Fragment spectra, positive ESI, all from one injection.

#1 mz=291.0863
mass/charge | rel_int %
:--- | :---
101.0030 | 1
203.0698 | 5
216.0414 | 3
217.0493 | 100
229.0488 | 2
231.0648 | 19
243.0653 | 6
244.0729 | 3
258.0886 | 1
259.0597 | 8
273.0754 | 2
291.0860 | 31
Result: Ion C15H15O6+, likely [M+H]+ of C15H14O6; structure open. Confidence 0.95. Retention 184 s.

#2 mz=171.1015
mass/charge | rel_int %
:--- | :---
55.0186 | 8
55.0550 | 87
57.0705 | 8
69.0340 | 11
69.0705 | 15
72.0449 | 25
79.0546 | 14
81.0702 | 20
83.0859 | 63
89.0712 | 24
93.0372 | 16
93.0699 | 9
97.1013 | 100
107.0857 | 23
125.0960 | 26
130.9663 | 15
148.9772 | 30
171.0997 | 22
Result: The ion is C9H15O3+. Likely class: Lactones. Confidence 1.00. Retention 107 s.

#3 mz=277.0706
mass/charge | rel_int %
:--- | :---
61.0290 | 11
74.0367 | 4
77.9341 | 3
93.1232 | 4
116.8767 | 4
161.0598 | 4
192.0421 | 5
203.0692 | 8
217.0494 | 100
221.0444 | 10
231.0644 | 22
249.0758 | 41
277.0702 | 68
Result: Ion C14H13O6+, likely [M+H]+ of C14H12O6; structure open. Confidence 0.74. Retention 112 s.

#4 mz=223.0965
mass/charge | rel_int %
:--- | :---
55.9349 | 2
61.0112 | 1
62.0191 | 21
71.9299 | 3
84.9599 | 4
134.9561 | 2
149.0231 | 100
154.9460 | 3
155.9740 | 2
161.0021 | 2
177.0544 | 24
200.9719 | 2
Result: Best structure, with high confidence: Diethyl phthalate, CCOC(=O)c1ccccc1C(=O)OCC (C12H14O4, [M+H]+). Likely class: Benzene and substituted derivatives. Confidence 0.90. Retention 197 s.
Ranked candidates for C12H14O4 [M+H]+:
- Diethyl phthalate, CCOC(=O)c1ccccc1C(=O)OCC, p=0.90
- 3,3-diethoxy-2-benzofuran-1-one, CCOC1(OCC)OC(=O)c2ccccc21, p=0.05
- other, p=0.05

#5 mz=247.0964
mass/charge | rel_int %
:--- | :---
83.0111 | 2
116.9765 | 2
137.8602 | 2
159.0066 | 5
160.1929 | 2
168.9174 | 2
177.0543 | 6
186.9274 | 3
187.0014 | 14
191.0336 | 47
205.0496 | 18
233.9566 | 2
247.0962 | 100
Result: Ion C14H15O4+, likely [M+H]+ of C14H14O4; structure open. Likely class: Coumarins and derivatives. Confidence 0.96. Retention 141 s.

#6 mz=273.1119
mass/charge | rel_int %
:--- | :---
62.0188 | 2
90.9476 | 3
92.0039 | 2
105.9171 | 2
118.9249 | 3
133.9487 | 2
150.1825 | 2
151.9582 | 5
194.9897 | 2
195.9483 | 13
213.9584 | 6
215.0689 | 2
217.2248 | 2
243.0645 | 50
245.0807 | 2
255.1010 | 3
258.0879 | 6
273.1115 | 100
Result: Ion C16H17O4+, likely [M+H]+ of C16H16O4; structure open. Confidence 0.91. Retention 176 s.

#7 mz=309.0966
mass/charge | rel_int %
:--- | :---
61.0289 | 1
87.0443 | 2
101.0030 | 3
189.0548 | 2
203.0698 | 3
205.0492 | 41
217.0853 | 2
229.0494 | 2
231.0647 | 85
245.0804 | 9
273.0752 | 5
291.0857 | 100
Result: Main product ions: 291.0857 C15H15O6+, 245.0804 C14H13O4+, 231.0647 C13H11O4+, 205.0492 C11H9O4+. The ion is C15H17O7+. Confidence 0.94. Retention 92 s.

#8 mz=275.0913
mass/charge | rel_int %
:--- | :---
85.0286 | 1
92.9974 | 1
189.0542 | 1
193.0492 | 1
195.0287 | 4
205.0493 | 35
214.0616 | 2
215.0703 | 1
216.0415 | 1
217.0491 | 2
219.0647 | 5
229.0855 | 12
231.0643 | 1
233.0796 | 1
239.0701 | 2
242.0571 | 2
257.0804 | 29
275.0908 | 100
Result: Ion C15H15O5+, likely [M+H]+ of C15H14O5; structure open. Confidence 0.92. Retention 165 s.

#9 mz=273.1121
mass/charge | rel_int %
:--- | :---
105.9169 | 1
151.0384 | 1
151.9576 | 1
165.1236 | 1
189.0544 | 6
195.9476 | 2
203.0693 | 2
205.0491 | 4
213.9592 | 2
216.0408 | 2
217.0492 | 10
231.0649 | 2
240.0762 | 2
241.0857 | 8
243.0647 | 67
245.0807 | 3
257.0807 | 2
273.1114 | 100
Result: Ion C16H17O4+, likely [M+H]+ of C16H16O4; structure open. Confidence 0.97. Retention 207 s.
Ranked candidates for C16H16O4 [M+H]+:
- Perforatin A, COc1cc2c(c3oc(C)cc(=O)c13)C=CC(C)(C)O2, p=0.15
- COc1c2c(cc3oc(C)cc(=O)c13)OC(C)(C)C=C2 (in silico), p=0.12
- 5-methoxy-2,2,8-trimethylpyrano[2,3-f]chromen-10-one, COc1cc2oc(C)cc(=O)c2c2c1C=CC(C)(C)O2, p=0.11
- 5-hydroxy-2,3,8,8-tetramethylpyrano[2,3-h]chromen-4-one, Cc1oc2c3c(cc(O)c2c(=O)c1C)OC(C)(C)C=C3, p=0.04
- other, p=0.58

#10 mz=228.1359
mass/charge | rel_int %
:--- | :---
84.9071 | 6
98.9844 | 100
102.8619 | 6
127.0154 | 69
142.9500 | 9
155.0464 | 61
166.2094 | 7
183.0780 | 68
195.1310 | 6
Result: Ion C8H23NO4P+, likely [M+NH4]+ of C8H19O4P; structure open. Likely class: Organic phosphoric acids and derivatives. Confidence 0.96. Retention 112 s.
Ranked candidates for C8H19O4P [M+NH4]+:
- butyl diethyl phosphate, CCCCOP(=O)(OCC)OCC, p=0.40
- diethyl 2-methylpropyl phosphate, CCOP(=O)(OCC)OCC(C)C, p=0.03
- other, p=0.57

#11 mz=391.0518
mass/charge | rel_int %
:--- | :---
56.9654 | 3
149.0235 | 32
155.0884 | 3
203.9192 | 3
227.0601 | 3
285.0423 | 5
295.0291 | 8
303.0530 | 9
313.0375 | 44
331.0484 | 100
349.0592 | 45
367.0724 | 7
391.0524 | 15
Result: Unknown. Retention 152 s.

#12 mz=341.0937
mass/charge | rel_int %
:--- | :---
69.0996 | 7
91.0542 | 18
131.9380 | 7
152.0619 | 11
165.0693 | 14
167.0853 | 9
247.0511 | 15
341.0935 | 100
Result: Ion C19H18O4P+, likely [M+H]+ of C19H17O4P; structure open. Confidence 0.92. Retention 279 s.
Ranked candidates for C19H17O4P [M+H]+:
- (4-methylphenyl) diphenyl phosphate, Cc1ccc(OP(=O)(Oc2ccccc2)Oc2ccccc2)cc1, p=0.14
- Diphenylcresyl phosphate, Cc1ccccc1OP(=O)(Oc1ccccc1)Oc1ccccc1, p=0.08
- other, p=0.78

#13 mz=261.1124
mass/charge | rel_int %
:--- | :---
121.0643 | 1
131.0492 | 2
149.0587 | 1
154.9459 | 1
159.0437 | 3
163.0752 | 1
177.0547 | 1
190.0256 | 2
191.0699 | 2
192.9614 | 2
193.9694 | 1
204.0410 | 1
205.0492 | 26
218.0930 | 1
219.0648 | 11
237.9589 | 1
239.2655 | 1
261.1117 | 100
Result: The ion is C15H17O4+. Likely class: Coumarins and derivatives. Confidence 1.00. Retention 188 s.

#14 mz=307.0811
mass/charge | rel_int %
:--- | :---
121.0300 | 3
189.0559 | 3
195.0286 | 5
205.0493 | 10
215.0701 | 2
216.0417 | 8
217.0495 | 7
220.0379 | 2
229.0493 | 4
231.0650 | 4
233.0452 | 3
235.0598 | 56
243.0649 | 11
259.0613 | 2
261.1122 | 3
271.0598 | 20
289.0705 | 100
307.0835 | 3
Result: Peaks explained: 289.0705 C15H13O6+, 235.0598 C12H11O5+. Ion C15H15O7+, likely [M+H]+ of C15H14O7; structure open. Confidence 0.90. Retention 93 s.

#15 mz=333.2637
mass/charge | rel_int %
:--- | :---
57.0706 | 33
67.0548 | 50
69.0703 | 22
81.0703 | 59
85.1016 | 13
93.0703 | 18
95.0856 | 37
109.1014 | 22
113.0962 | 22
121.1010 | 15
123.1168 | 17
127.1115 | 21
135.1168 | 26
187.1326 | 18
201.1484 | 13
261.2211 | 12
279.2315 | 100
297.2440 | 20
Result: Ion C18H37O5+, likely [M+H]+ of C18H36O5; structure open. Likely class: Fatty Acyls. Confidence 0.95. Retention 203 s.
Ranked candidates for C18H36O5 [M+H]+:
- CCCCCC(O)C(O)CC(O)CCCCCCCCC(=O)O (in silico), p=0.05
- 9,10,13-trihydroxystearic acid, CCCCCC(O)CCC(O)C(O)CCCCCCCC(=O)O, p=0.04
- 9,12,13-trihydroxyoctadecanoic acid, CCCCCC(O)C(O)CCC(O)CCCCCCCC(=O)O (in silico), p=0.03
- other, p=0.88

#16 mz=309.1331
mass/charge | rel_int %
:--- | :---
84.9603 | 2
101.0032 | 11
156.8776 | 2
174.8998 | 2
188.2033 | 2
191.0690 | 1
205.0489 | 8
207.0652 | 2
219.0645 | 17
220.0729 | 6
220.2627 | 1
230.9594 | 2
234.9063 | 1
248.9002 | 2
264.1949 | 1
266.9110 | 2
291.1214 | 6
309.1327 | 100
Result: Fragment formulas: 291.1214 C16H19O5+, 219.0645 C12H11O4+, 205.0489 C11H9O4+. Ion C16H21O6+, likely [M+H]+ of C16H20O6; structure open. Confidence 0.94. Retention 139 s.
Ranked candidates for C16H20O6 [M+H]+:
- Toddalolactone, COc1cc2oc(=O)ccc2c(OC)c1CC(O)C(C)(C)O, p=0.30
- Isomexoticin, COc1cc(OC)c2ccc(=O)oc2c1CC(O)C(C)(C)O, p=0.18
- COc1cc(O)c2c(=O)cc(C)oc2c1CC(O)C(C)(C)O, p=0.07
- COc1cc(OC)c2ccc(=O)oc2c1CC(C)(O)C(C)O, p=0.07
- other, p=0.38

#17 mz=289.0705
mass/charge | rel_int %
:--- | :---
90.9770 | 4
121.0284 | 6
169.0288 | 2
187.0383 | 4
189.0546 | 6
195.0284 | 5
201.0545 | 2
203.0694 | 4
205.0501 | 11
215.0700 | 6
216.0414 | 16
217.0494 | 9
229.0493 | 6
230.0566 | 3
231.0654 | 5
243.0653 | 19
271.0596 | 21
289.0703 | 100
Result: The ion is C15H13O6+. Confidence 1.00. Retention 97 s.

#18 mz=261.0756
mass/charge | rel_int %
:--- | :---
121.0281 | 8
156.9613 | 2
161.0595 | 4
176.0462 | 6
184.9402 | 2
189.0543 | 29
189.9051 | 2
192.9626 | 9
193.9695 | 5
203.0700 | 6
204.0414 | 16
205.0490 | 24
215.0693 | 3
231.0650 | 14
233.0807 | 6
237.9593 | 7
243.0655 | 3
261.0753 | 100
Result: The ion is C14H13O5+. Confidence 0.98. Retention 110 s.

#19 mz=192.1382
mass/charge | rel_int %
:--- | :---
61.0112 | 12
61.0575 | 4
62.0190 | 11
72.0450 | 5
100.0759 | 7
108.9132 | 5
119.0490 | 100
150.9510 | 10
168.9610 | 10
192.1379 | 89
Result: The ion is C12H18NO+. Likely class: Benzene and substituted derivatives. Confidence 1.00. Retention 173 s.

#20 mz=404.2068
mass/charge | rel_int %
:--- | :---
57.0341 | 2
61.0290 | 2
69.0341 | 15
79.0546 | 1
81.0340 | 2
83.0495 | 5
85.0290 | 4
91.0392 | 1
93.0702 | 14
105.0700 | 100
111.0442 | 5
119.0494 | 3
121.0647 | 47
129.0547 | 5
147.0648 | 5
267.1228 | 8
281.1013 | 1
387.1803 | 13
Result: Fragments: 121.0647 C8H9O+, 105.0700 C8H9+, 93.0702 C7H9+, 69.0341 C4H5O+. Ion C22H30NO6+, likely [M+NH4]+ of C22H26O6; structure open. Confidence 0.97. Retention 203 s.
Ranked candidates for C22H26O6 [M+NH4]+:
- Cc1ccc(C2OC3COC(c4ccc(C)cc4)OC3C(C(O)CO)O2)cc1, p=0.47
- Cc1ccc(C2OCC(C(O)C(O)C3COC(c4ccc(C)cc4)O3)O2)cc1, p=0.09
- Cc1ccccc1C1OC2COC(c3ccccc3C)OC2C(C(O)CO)O1, p=0.04
- Cc1ccc(C2OCC(C3OC(c4ccc(C)cc4)OC3C(O)CO)O2)cc1, p=0.03
- other, p=0.37

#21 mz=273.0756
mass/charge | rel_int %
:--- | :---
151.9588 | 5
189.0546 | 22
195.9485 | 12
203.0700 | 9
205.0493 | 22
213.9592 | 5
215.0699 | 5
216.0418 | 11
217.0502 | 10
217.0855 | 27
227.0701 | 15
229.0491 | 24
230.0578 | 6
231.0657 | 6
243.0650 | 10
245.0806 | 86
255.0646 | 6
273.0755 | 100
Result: The ion is C15H13O5+. Confidence 1.00. Retention 121 s.

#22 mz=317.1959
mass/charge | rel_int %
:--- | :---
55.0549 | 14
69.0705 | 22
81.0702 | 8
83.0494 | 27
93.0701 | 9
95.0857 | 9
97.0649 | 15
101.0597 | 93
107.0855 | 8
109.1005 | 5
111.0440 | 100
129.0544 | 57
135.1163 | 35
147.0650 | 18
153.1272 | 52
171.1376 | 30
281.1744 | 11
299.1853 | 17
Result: The ion is C16H29O6+. Confidence 1.00. Retention 191 s.

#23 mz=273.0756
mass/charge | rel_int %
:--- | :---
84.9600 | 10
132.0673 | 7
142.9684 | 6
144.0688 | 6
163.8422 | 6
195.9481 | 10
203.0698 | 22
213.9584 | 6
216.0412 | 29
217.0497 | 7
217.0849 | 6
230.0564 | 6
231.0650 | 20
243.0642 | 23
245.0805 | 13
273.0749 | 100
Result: Ion C15H13O5+, likely [M+H]+ of C15H12O5; structure open. Confidence 0.91. Retention 182 s.

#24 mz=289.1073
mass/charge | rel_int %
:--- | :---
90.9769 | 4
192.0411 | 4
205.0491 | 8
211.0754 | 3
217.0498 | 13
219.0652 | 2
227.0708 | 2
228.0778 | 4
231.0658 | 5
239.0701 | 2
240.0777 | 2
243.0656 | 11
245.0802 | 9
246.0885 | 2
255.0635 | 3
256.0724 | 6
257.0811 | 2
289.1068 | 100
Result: Ion C16H17O5+, likely [M+H]+ of C16H16O5; structure open. Confidence 0.95. Retention 122 s.

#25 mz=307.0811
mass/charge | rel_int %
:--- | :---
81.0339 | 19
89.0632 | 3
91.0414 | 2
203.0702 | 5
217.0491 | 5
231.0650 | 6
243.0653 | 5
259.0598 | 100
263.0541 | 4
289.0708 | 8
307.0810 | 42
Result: Best ion formula, uncertain: C15H15O7+. Confidence 0.85. Retention 132 s.

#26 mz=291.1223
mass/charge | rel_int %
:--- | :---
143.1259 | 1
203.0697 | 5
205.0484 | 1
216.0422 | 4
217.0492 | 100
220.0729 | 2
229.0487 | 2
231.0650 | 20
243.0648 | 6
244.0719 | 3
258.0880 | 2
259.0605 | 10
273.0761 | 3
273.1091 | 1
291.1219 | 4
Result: Main product ions: 243.0648 C14H11O4+, 231.0650 C13H11O4+, 217.0492 C12H9O4+. Ion C16H19O5+, likely [M+H]+ of C16H18O5; structure open. Confidence 0.75. Retention 182 s.
Ranked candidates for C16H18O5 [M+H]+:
- CC(C)=CCC(O)C1CC(=O)c2c(O)ccc(O)c2C1=O, p=0.23
- other, p=0.77

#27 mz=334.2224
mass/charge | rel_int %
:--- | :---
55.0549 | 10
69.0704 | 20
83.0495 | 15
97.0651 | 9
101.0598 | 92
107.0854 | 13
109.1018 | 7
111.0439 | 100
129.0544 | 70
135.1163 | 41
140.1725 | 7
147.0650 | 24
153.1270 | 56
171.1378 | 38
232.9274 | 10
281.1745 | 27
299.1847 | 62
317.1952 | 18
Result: Peaks explained: 129.0544 C6H9O3+, 111.0439 C6H7O2+, 101.0598 C5H9O2+. Ion C16H32NO6+, likely [M+NH4]+ of C16H28O6; structure open. Confidence 0.97. Retention 191 s.
Ranked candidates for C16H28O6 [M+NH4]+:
- O=C(O)CCCCCCCCCOC(=O)CCCCC(=O)O (in silico), p=0.17
- other, p=0.83

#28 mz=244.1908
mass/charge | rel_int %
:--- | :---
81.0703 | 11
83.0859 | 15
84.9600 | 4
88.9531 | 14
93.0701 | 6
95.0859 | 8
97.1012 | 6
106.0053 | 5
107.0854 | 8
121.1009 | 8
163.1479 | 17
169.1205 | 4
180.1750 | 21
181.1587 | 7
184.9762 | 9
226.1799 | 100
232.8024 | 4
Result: Ion C13H26NO3+, likely [M+H]+ of C13H25NO3; structure open. Likely class: Fatty Acyls. Confidence 0.94. Retention 160 s.
Ranked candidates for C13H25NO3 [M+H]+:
- 13-amino-13-oxotridecanoic acid, NC(=O)CCCCCCCCCCCC(=O)O (in silico), p=0.21
- other, p=0.79

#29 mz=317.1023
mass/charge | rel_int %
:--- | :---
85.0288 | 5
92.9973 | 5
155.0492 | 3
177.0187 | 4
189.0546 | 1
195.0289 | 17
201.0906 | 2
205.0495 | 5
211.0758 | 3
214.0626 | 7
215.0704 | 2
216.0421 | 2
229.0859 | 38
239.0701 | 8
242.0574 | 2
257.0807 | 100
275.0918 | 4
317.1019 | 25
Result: Best formula C17H16O6 as [M+H]+; not identified further. Retention 213 s.

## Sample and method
Instrument: LTQ Orbitrap
Preparation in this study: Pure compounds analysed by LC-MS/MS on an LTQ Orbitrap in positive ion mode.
Study design: A set of pure natural compounds isolated from various plant species by a company, run as standards for MS/MS spectral library building. No experimental comparison is designed.
Material: pure plant-isolated natural compound
Run type: standard
Method: LTQ Orbitrap, positive mode
Project: MSMS-Chooser-[PF078-Stds-01]
Keywords: Natural produtcs, Plant isolated compounds, Pure compounds
MassIVE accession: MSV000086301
